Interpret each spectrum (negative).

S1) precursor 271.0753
strong (>30%): 271.0751 [C11H15N2O4S- precursor]
medium (5-30%): 180.0208
weak (<5%): 79.9571 80.9649 [HO3S-] 106.9807 [C2H3O3S-] 107.9063 124.0075 [C2H6NO3S-] 188.9846 242.8719 254.0853
Result: Ion C11H15N2O4S-, likely [M-H]- of C11H16N2O4S; structure open. Likely class: Carboxylic acids and derivatives. Elutes at 116 s. Energy setting: 30.
Candidates for C11H16N2O4S [M-H]-, with the chance of each: NC(Cc1ccccc1)C(=O)NCCS(=O)(=O)O (in silico) 0.23; something else 0.77

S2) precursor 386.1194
strong (>30%): 128.0351 [C5H6NO3-] 239.0668 [C10H11N2O5-]
weak (<5%): 195.0770 386.1159 [C15H20N3O9- precursor]
Result: Ion formula probably C15H20N3O9-. Elutes at 90 s. Energy setting: 30.

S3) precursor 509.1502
strong (>30%): 71.0135 [C3H3O2-] 89.0241 [C3H5O3-] 101.0239 [C4H5O3-] 113.0243 [C5H5O3-] 119.0349 [C4H7O4-] 125.0238 [C6H5O3-] 323.0981 [C12H19O10-]
medium (5-30%): 59.0138 [C2H3O2-] 179.0554 [C6H11O6-] 221.0665 [C8H13O7-]
Result: Level 3: related to the [M+CH3COO]- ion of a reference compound, Cc1occc(=O)c1OC1OC(COC2OCC(O)(CO)C2O)C(O)C(O)C1O, with +CH2O (+30.0106 Da). Likely C18H26O13, observed as [M+CH3COO]-. Treat the relationship as a lead only. Elutes at 72 s. Energy setting: 30.

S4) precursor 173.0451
strong (>30%): 59.0137 [C2H3O2-] 67.0552 [C5H7-] 111.0449 [C6H7O2- (CH2O3 lost)] 113.0242 [C5H5O3- (C2H4O2 lost)] 128.8778 129.0554 [C6H9O3- (CO2 lost)] 129.1030 155.0346 [C7H7O4- (H2O lost)] 173.0450 [C7H9O5- precursor]
medium (5-30%): 116.0714
Result: The ion is C7H9O5-. Elutes at 69 s. Energy setting: 30.

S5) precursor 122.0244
strong (>30%): 122.0242 [C6H4NO2- precursor]
medium (5-30%): 78.0347 [C5H4N- (CO2 lost)] 94.0297 [C5H4NO- (CO lost)]
weak (<5%): 42.9501 50.0796 75.0224 79.9572 95.0134 [C5H3O2- (HCN lost)]
Result: Ion C6H4NO2-, likely [M-H]- of C6H5NO2; structure open. Elutes at 79 s. Energy setting: 30.
Candidates for C6H5NO2 [M-H]-, with the chance of each: O=C1C=CC(=NO)C=C1 0.19; 2-hydroxy-4-iminocyclohexa-2,5-dien-1-one, N=C1C=CC(=O)C(O)=C1 0.09; nicotinic acid, O=C(O)c1cccnc1 0.06; 5-iminocyclohex-2-ene-1,4-dione, N=C1CC(=O)C=CC1=O 0.03; something else 0.63

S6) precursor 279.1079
strong (>30%): 59.0137 [C2H3O2-] 89.0242 [C3H5O3-] 119.0349 [C4H7O4-]
medium (5-30%): 71.0136 [C3H3O2-] 99.0451 [C5H7O2-] 101.0241 [C4H5O3-] 109.0492 113.0245 [C5H5O3-] 279.1064 [C11H19O8- precursor]
Result: Ion C11H19O8-, likely [M-H]- of C11H20O8; structure open. Elutes at 160 s. Energy setting: 30.

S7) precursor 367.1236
strong (>30%): 249.0609 [C9H13O8-] 367.1231 [C14H23O11- precursor]
medium (5-30%): 59.0139 [C2H3O2-] 75.0089 [C2H3O3-] 113.0241 [C5H5O3-] 117.0555 [C5H9O3-] 123.8841 267.0720 [C9H15O9-] 309.0809 349.1128 [C14H21O10- (H2O lost)]
Result: The ion is C14H23O11-. Elutes at 108 s. Energy setting: 30.

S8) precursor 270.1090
strong (>30%): 253.0826 [C11H13N2O5- (NH3 lost)]
medium (5-30%): 83.0251 [C3H3N2O-] 115.0868 [C5H11N2O-] 116.0715 [C5H10NO2-] 124.0768 [C7H10NO-] 154.0147 [C6H4NO4-] 169.1341 209.0930 [C10H13N2O3- (CH3NO2 lost)] 226.1568 270.1077 [C11H16N3O5- precursor]
Result: Ion formula probably C11H16N3O5-. Elutes at 108 s. Energy setting: 30.

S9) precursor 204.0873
strong (>30%): 88.0403 [C3H6NO2-] 132.0664 [C5H10NO3- (C3H4O2 lost)] 204.0867 [C8H14NO5- precursor]
medium (5-30%): 57.0345 [C3H5O-] 71.0138 [C3H3O2-] 79.9571 80.9650 102.0560 [C4H8NO2-] 125.0246 [C6H5O3- (C2H9NO2 lost)] 176.8976
Result: The ion is C8H14NO5-. Elutes at 73 s. Energy setting: 30.

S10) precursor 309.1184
strong (>30%): 59.0138 [C2H3O2-] 89.0242 [C3H5O3-] 101.0244 [C4H5O3-] 119.0346 [C4H7O4-] 218.8674 309.1184 [C12H21O9- precursor]
medium (5-30%): 113.0245 [C5H5O3-] 146.9384 162.8389 174.8779
Result: The ion is C12H21O9-. Elutes at 99 s. Energy setting: 30.

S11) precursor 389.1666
strong (>30%): 310.1036 [C13H16N3O6- (C2H9NO2 lost)]
medium (5-30%): 74.0248 [C2H4NO2-] 96.9602 170.0572 [C6H8N3O3-] 253.0831 [C11H13N2O5-] 266.1139 [C12H16N3O4-] 327.1293 [C13H19N4O6- (C2H6O2 lost)] 354.1299 [C15H20N3O7- (H2O + NH3 lost)] 371.1539
weak (<5%): 131.0461 [C4H7N2O3-]
Result: Ion C15H25N4O8-, likely [M-H]- of C15H26N4O8; structure open. Elutes at 73 s. Energy setting: 30.

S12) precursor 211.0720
strong (>30%): 167.0822 [C8H11N2O2- (CO2 lost)] 211.0719 [C9H11N2O4- precursor]
medium (5-30%): 80.9651 112.9373
weak (<5%): 152.0137 165.0229
Result: Ion C9H11N2O4-, likely [M-H]- of C9H12N2O4; structure open. Elutes at 77 s. Energy setting: 30.

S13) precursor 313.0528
strong (>30%): 155.1188 [C8H15N2O-] 187.0908 [C8H15N2OS-] 233.0961 [C9H17N2O3S- (SO3 lost)] 313.0533 [C9H17N2O6S2- precursor]
medium (5-30%): 80.9650 [HO3S-] 112.9373 [HO3S2-] 216.0986 231.0801 [C9H15N2O3S- (H2O3S lost)] 249.0913 [C9H17N2O4S- (O2S lost)] 285.0536
Result: Ion C9H17N2O6S2-, likely [M-H]- of C9H18N2O6S2; structure open. Elutes at 75 s. Energy setting: 30.

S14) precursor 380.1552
strong (>30%): 380.1549 [C15H26NO10- precursor]
medium (5-30%): 71.0138 [C3H3O2-] 146.0820 [C6H12NO3-] 308.1343 [C12H22NO8- (C3H4O2 lost)]
weak (<5%): 89.0240 [C3H5O3-] 101.0242 [C4H5O3-] 119.0349 [C4H7O4-] 263.1093 362.1457 [C15H24NO9- (H2O lost)]
Result: The ion is C15H26NO10-. Elutes at 161 s. Energy setting: 30.

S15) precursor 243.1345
strong (>30%): 87.0087 [C3H3O3-] 130.0508 [C5H8NO3-] 143.1187 [C7H15N2O-] 171.1133 [C8H15N2O2- (C3H4O2 lost)] 181.1340 [C10H17N2O- (CH2O3 lost)] 243.1339 [C11H19N2O4- precursor]
medium (5-30%): 237.1262
Result: Ion C11H19N2O4-, likely [M-H]- of C11H20N2O4; structure open. Elutes at 87 s. Energy setting: 30.
Candidates for C11H20N2O4 [M-H]-, with the chance of each: CC(C)CC(N)C(=O)N1CC(O)CC1C(=O)O 0.30; isoleucyl-hydroxyproline, CCC(C)C(N)C(=O)N1CC(O)CC1C(=O)O 0.24; something else 0.46

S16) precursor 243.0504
strong (>30%): 87.0086 [C3H3O3-]
medium (5-30%): 111.0452 [C6H7O2-] 130.0509 137.0242 [C7H5O3-] 143.1182 155.0345 [C7H7O4- (C3H4O3 lost)] 162.8940 171.1138 181.1342 199.0716
Result: Ion C10H11O7-, likely [M-H]- of C10H12O7; structure open. Elutes at 82 s. Energy setting: 30.
Candidates for C10H12O7 [M-H]-, with the chance of each: C=C(OC1CC(C(=O)O)=CC(O)C1O)C(=O)O 0.38; CC1(C(=O)O)OC2C=C(C(=O)O)CC(O)C2O1 (in silico) 0.04; something else 0.58

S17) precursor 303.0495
strong (>30%): 267.0725 [C10H11N4O5- (HCl lost)]
medium (5-30%): 151.0258 [C5H3N4O2-] 235.0717
weak (<5%): 89.0241 128.0350 257.0528
Result: Ion C10H12ClN4O5-, likely [M+Cl]- of C10H12N4O5; structure open. Elutes at 69 s. Energy setting: 30.
Candidates for C10H12N4O5 [M+Cl]-, with the chance of each: O=c1[nH]c(=O)c2ncn(C3CC(O)C(CO)O3)c2[nH]1 0.18; O=c1[nH]c(=O)n(C2CC(O)C(CO)O2)c2nc[nH]c12 0.09; xanthosine, O=c1nc(O)c2c(ncn2C2CC(O)C(CO)O2)[nH]1 0.06; O=c1c2ncn(C3CC(O)C(CO)O3)c2ncn1O 0.04; O=c1[nH]c2ncn(C3CC(O)C(CO)O3)c(=O)c2[nH]1 0.04; something else 0.59

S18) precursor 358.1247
strong (>30%): 115.0509 [C4H7N2O2-] 145.0615 [C5H9N2O3-]
medium (5-30%): 243.0623 [C9H11N2O6-]
weak (<5%): 114.0557 [C5H8NO2-] 126.9855 331.1172
Result: Ion C14H20N3O8-, likely [M-H]- of C14H21N3O8; structure open. Elutes at 79 s. Energy setting: 30.
Candidates for C14H21N3O8 [M-H]-, with the chance of each: CC(=O)NC(CO)C(=O)NC(CC(=O)O)C(=O)N1CCCC1C(=O)O (in silico) 0.23; something else 0.77

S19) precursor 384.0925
strong (>30%): 160.0399 [C9H6NO2-] 162.0191 178.0506 [C9H8NO3-] 222.0405 [C10H8NO5-]
medium (5-30%): 134.0606 [C8H8NO-] 150.0561 [C8H8NO2-] 324.0719 [C14H14NO8- (C2H4O2 lost)] 384.0894 [C16H18NO10- precursor]
weak (<5%): 151.1889 380.1845
Result: Ion C16H18NO10-, likely [M-H]- of C16H19NO10; structure open. Elutes at 91 s. Energy setting: 30.
Candidates for C16H19NO10 [M-H]-, with the chance of each: Zeanoside C, O=C(O)CC1(O)C(=O)Nc2c(OC3OC(CO)C(O)C(O)C3O)cccc21 0.24; O=C(O)CC1(O)C(=O)Nc2ccc(OC3OC(CO)C(O)C(O)C3O)cc21 0.09; something else 0.67

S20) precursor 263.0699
strong (>30%): 148.0430 [C5H10NO2S-] 159.0605 228.0333 [C9H10NO4S- (H2O + NH3 lost)] 245.0601 [C9H13N2O4S- (H2O lost)]
medium (5-30%): 54.0513 76.9135 79.9566 116.0180 [C4H6NOS-] 130.0874 [C6H12NO2-] 201.0696 [C8H13N2O2S- (CH2O3 lost)]
Result: Ion C9H15N2O5S-, likely [M-H]- of C9H16N2O5S; structure open. Elutes at 74 s. Energy setting: 30.
Candidates for C9H16N2O5S [M-H]-, with the chance of each: Asp-Met, CSCCC(NC(=O)C(N)CC(=O)O)C(=O)O 0.48; something else 0.52

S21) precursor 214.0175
strong (>30%): 80.9650 [HO3S-]
medium (5-30%): 214.0177 [C8H8NO4S- precursor]
weak (<5%): 122.8940 125.8731 186.8973
Result: Ion C8H8NO4S-, likely [M-H]- of C8H9NO4S; structure open. Elutes at 75 s. Energy setting: 30.

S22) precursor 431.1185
strong (>30%): 137.0241 [C7H5O3-]
medium (5-30%): 431.1198 [C18H23O12- precursor]
weak (<5%): 93.0346
Result: Ion C18H23O12-, likely [M-H]- of C18H24O12; structure open. Elutes at 146 s. Energy setting: 30.
Candidates for C18H24O12 [M-H]-, with the chance of each: O=C(O)c1ccc(OC2OC(CO)C(O)C(O)C2OC2OCC(O)(CO)C2O)cc1 (in silico) 0.15; O=C(O)c1ccc(OC2OC(COC3OCC(O)(CO)C3O)C(O)C(O)C2O)cc1 0.06; Apiosylglucosyl 4-hydroxybenzoate, O=C(OC1OC(COC2OCC(O)(CO)C2O)C(O)C(O)C1O)c1ccc(O)cc1 0.05; O=C(OC1OC(CO)C(O)C(O)C1OC1OCC(O)(CO)C1O)c1ccc(O)cc1 (in silico) 0.03; something else 0.71

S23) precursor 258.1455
strong (>30%): 88.0402 [C3H6NO2-] 169.0977 [C8H13N2O2- (C3H7NO2 lost)] 219.8448 221.8424 258.1456 [C11H20N3O4- precursor]
medium (5-30%): 146.9386 153.0383 157.1344 [C8H17N2O-] 214.1555 [C10H20N3O2- (CO2 lost)] 222.8443
Result: Ion C11H20N3O4-, likely [M-H]- of C11H21N3O4; structure open. Elutes at 152 s. Energy setting: 30.
Candidates for C11H21N3O4 [M-H]-, with the chance of each: Gly-Ile-Ala, CCC(C)C(NC(=O)CN)C(=O)NC(C)C(=O)O 0.07; Gly-Leu-Ala, CC(C)CC(NC(=O)CN)C(=O)NC(C)C(=O)O 0.07; something else 0.86

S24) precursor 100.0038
strong (>30%): 72.9930 [C2HO3- (HCN lost)] 73.0292
medium (5-30%): 41.0097 57.0344 59.0137 84.9658 100.0039 [C3H2NO3- precursor]
Result: Ion C3H2NO3-, likely [M-H]- of C3H3NO3; structure open. Elutes at 169 s. Energy setting: 30.
Candidates for C3H3NO3 [M-H]-, with the chance of each: 2-cyano-2-hydroxyacetic acid, N#CC(O)C(=O)O (in silico) 0.15; [C-]#[N+]C(O)C(=O)O (in silico) 0.05; something else 0.80

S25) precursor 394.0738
strong (>30%): 112.9371 [HO3S2-] 114.0558 [C5H8NO2-] 279.0109 [C8H11N2O5S2-] 280.1292 [C13H18N3O4-] 314.1172 [C13H20N3O4S- (SO3 lost)] 394.0735 [C13H20N3O7S2- precursor]
medium (5-30%): 80.9650 [HO3S-] 96.9597 [HO4S-] 314.1591 350.0826
Result: The ion is C13H20N3O7S2-. Elutes at 86 s. Energy setting: 30.

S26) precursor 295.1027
strong (>30%): 59.0137 [C2H3O2-] 89.0242 [C3H5O3-] 119.0347 [C4H7O4-] 295.1026 [C11H19O9- precursor]
medium (5-30%): 71.0137 [C3H3O2-] 101.0242 [C4H5O3-] 113.0241 [C5H5O3-]
weak (<5%): 131.0346 [C5H7O4-] 143.0346 [C6H7O4-] 179.0561 [C6H11O6-]
Result: Ion C11H19O9-, likely [M-H]- of C11H20O9; structure open. Elutes at 81 s. Energy setting: 30.

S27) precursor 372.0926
strong (>30%): 122.0244 [C6H4NO2-] 249.0611 [C9H13O8-]
medium (5-30%): 113.0241 [C5H5O3-] 231.0503 [C9H11O7-] 372.0915 [C15H18NO10- precursor]
weak (<5%): 59.0139 [C2H3O2-] 75.0088 [C2H3O3-] 85.0294 [C4H5O2-] 103.0033 250.0613
Result: The ion is C15H18NO10-. Likely class: Organooxygen compounds. Elutes at 85 s. Energy setting: 30.

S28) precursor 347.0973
strong (>30%): 138.0317 [C7H6O3-•] 139.0396 [C7H7O3-] 301.0933
medium (5-30%): 71.0137 [C3H3O2-] 113.0248 [C5H5O3-] 125.0236 [C6H5O3-] 161.0453 [C6H9O5-] 181.0505 [C9H9O4-] 193.0506 [C10H9O4-] 248.8458
Result: The ion is C14H19O10-. Elutes at 86 s. Energy setting: 30.

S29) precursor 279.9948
strong (>30%): 200.0018 [C7H6NO4S- (CH4O2S lost)]
medium (5-30%): 279.9957 [C8H10NO6S2- precursor]
weak (<5%): 80.9650
Result: Ion C8H10NO6S2-, likely [M-H]- of C8H11NO6S2; structure open. Likely class: Benzene and substituted derivatives. Elutes at 69 s. Energy setting: 30.

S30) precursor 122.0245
strong (>30%): 122.0241 [C6H4NO2- precursor]
medium (5-30%): 94.0293 [C5H4NO- (CO lost)]
weak (<5%): 78.0346 [C5H4N- (CO2 lost)] 88.9616 95.0134 [C5H3O2- (HCN lost)]
Result: Ion C6H4NO2-, likely [M-H]- of C6H5NO2; structure open. Elutes at 165 s. Energy setting: 30.
Candidates for C6H5NO2 [M-H]-, with the chance of each: O=C1C=CC(=NO)C=C1 0.18; 2-hydroxy-4-iminocyclohexa-2,5-dien-1-one, N=C1C=CC(=O)C(O)=C1 0.09; nicotinic acid, O=C(O)c1cccnc1 0.06; 5-iminocyclohex-2-ene-1,4-dione, N=C1CC(=O)C=CC1=O 0.03; something else 0.64

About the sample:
Sample origin: Mus musculus
MS platform: Thermo Orbitrap Exploris 120
Time: 8 weeks
Material: ileal contents
Dose: 12 mg/kg
Treatment: sodium fluoride (gavage)
Strain: C57BL/6J
Extract: 80% methanol-water
Study: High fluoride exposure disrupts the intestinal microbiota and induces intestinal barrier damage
